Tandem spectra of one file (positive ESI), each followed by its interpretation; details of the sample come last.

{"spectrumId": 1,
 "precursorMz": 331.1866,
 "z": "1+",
 "peaks": [[182.1178, 100, "C10H16NO2+"], [100.0394, 62, "C4H6NO2+"], [281.1499, 62, "C14H21N2O4+ (CH6O2 lost)"], [299.1607, 38, "C14H23N2O5+ (CH4O lost)"], [313.1766, 35, "C15H25N2O5+ (H2O lost)"], [199.1443, 20, "C10H19N2O2+"], [83.0857, 18, "C6H11+"], [115.0391, 18, "C5H7O3+"], [200.1282, 13, "C10H18NO3+"], [100.1122, 13, "C6H14N+"]]}
Result: Likely formula C15H26N2O6 ([M+H]+, ion C15H27N2O6+). (p = 0.98). tR 237 s.

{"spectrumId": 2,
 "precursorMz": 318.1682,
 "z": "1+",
 "peaks": [[89.0599, 100, "C4H9O2+"], [107.0260, 95, "C4H8ClO+"], [301.1423, 89, "C12H26ClO6+ (NH3 lost)"], [133.0861, 70, "C6H13O3+"], [283.1177, 59], [151.0523, 57, "C6H12ClO2+"], [318.1706, 46, "precursor"], [195.0784, 40], [265.1072, 40], [237.1123, 31]]}
Result: The ion is C12H29ClNO6+. (p = 0.92). tR 265 s.

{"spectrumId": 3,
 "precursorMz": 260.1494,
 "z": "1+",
 "peaks": [[178.0864, 100, "C10H12NO2+ (C2H10O3 lost)"], [86.0602, 91, "C4H8NO+"], [228.1232, 58, "C11H18NO4+ (CH4O lost)"], [150.0915, 49, "C9H12NO+"], [111.0441, 39, "C6H7O2+"], [101.0598, 34, "C5H9O2+"], [196.0969, 30, "C10H14NO3+ (C2H8O2 lost)"], [115.0754, 19, "C6H11O2+"], [143.0704, 19, "C7H11O3+"], [152.1071, 15, "C9H14NO+"]]}
Result: The ion is C12H22NO5+. (p = 1.00). tR 282 s.

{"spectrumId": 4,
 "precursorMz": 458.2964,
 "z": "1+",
 "peaks": [[115.0754, 100, "C6H11O2+"], [89.0598, 19, "C4H9O2+"], [127.0754, 18, "C7H11O2+"], [133.0860, 16, "C6H13O3+"], [458.2950, 7, "precursor"], [423.1649, 6], [390.2640, 5], [405.1507, 4], [101.0597, 4], [440.2795, 4]]}
Result: Likely formula C20H40O10 ([M+NH4]+, ion C20H44NO10+). (p = 0.95). tR 328 s.

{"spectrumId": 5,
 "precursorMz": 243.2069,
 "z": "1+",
 "peaks": [[226.1804, 100, "C13H24NO2+ (NH3 lost)"], [180.1748, 20, "C12H22N+ (CH5NO2 lost)"], [243.2080, 12, "precursor"], [208.1698, 11, "C13H22NO+ (H2O + NH3 lost)"], [197.1173, 11], [165.0913, 9], [163.1484, 9, "C12H19+ (CH8N2O2 lost)"], [95.0856, 7, "C7H11+"], [81.0701, 7, "C6H9+"], [183.1016, 6]]}
Result: Likely formula C13H26N2O2 ([M+H]+, ion C13H27N2O2+). (p = 0.85). tR 363 s.
Structure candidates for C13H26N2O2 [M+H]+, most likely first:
- tridecanediamide, NC(=O)CCCCCCCCCCCC(N)=O (39%)
- other (61%)

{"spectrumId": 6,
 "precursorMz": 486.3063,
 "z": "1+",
 "peaks": [[454.2803, 100, "C24H40NO7+ (CH4O lost)"], [143.1068, 47, "C8H15O2+"], [89.0598, 15, "C4H9O2+"], [111.0805, 15, "C7H11O+"], [133.0860, 13, "C6H13O3+"], [83.0857, 13, "C6H11+"], [141.0911, 9, "C8H13O2+"], [327.2009, 8, "C14H31O8+"], [155.1067, 7, "C9H15O2+"], [236.1496, 6, "C10H22NO5+"]]}
Result: Likely formula C25H43NO8 ([M+H]+, ion C25H44NO8+). (p = 0.90). tR 404 s.

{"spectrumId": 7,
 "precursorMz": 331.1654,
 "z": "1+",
 "peaks": [[180.1021, 100, "C10H14NO2+"], [208.0971, 67, "C11H14NO3+"], [148.0758, 43, "C9H10NO+"], [271.1544, 27], [136.0759, 17, "C8H10NO+"], [194.0813, 15, "C10H12NO3+"], [169.0864, 13, "C9H13O3+"], [299.1387, 10, "C17H19N2O3+ (CH4O lost)"], [174.0912, 6, "C11H12NO+"], [111.0806, 6, "C7H11O+"]]}
Result: The ion is C18H23N2O4+. (p = 1.00). tR 408 s.

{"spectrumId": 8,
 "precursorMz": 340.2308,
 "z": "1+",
 "peaks": [[295.1729, 100, "C17H27O2S+ (C2H7N lost)"], [135.0805, 93, "C9H11O+"], [277.1636, 34], [165.0370, 30, "C9H9OS+"], [133.0648, 19, "C9H9O+"], [151.0755, 14, "C9H11O2+"], [179.0527, 12, "C10H11OS+"], [167.0527, 12, "C9H11OS+"], [323.1497, 11], [305.1391, 11]]}
Result: The ion is C19H34NO2S+. (p = 0.91). tR 411 s.

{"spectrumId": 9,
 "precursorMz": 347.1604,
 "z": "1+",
 "peaks": [[255.1131, 100, "C15H15N2O2+ (C3H8O3 lost)"], [283.1079, 90, "C16H15N2O3+ (C2H8O2 lost)"], [315.1339, 35, "C17H19N2O4+ (CH4O lost)"], [241.0977, 18, "C14H13N2O2+"], [227.1194, 10], [329.1748, 5], [301.1178, 5, "C16H17N2O4+ (C2H6O lost)"], [210.0912, 5, "C14H12NO+"], [240.0880, 4], [212.1093, 4]]}
Result: Likely formula C18H22N2O5 ([M+H]+, ion C18H23N2O5+). (p = 0.91). tR 423 s.

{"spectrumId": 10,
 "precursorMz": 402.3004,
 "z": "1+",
 "peaks": [[402.3008, 100, "precursor"], [118.0863, 12, "C5H12NO2+"], [112.1121, 6, "C7H14N+"], [87.0442, 3, "C4H7O2+"], [370.2749, 3, "C24H36NO2+ (CH4O lost)"], [105.0698, 3, "C8H9+"], [157.1012, 3, "C12H13+"], [165.0462, 3], [100.0757, 3, "C5H10NO+"], [107.0856, 3, "C8H11+"]]}
Result: The ion is C25H40NO3+. (p = 1.00). tR 438 s.

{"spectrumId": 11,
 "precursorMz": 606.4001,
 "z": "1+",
 "peaks": [[606.4020, 100, "precursor"], [140.1071, 91, "C8H14NO+"], [184.0732, 12, "C9H12O4+•"], [122.0962, 8, "C8H12N+"], [588.3917, 8, "C34H54NO7+ (H2O lost)"], [104.1071, 7, "C5H14NO+"], [546.3761, 6], [89.0599, 5], [109.0651, 5, "C7H9O+"], [107.0858, 4, "C8H11+"]]}
Result: The ion is C34H56NO8+. (p = 0.96). tR 441 s.

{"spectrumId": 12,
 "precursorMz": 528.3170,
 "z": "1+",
 "peaks": [[104.1071, 100, "C5H14NO+"], [496.2888, 74], [132.1019, 21, "C6H14NO2+"], [89.0598, 18, "C4H9O2+"], [184.0733, 14, "C9H12O4+•"], [119.0854, 14, "C9H11+"], [165.0911, 12, "C10H13O2+"], [107.0856, 12, "C8H11+"], [182.1541, 12, "C11H20NO+"], [528.3131, 12, "precursor"]]}
Result: The ion is C27H46NO9+. (p = 0.95). tR 441 s.

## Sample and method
Source given for the study: Ocean Environmental Samples
MS platform: Q Exactive
Run details: method: Q Exactive
Project: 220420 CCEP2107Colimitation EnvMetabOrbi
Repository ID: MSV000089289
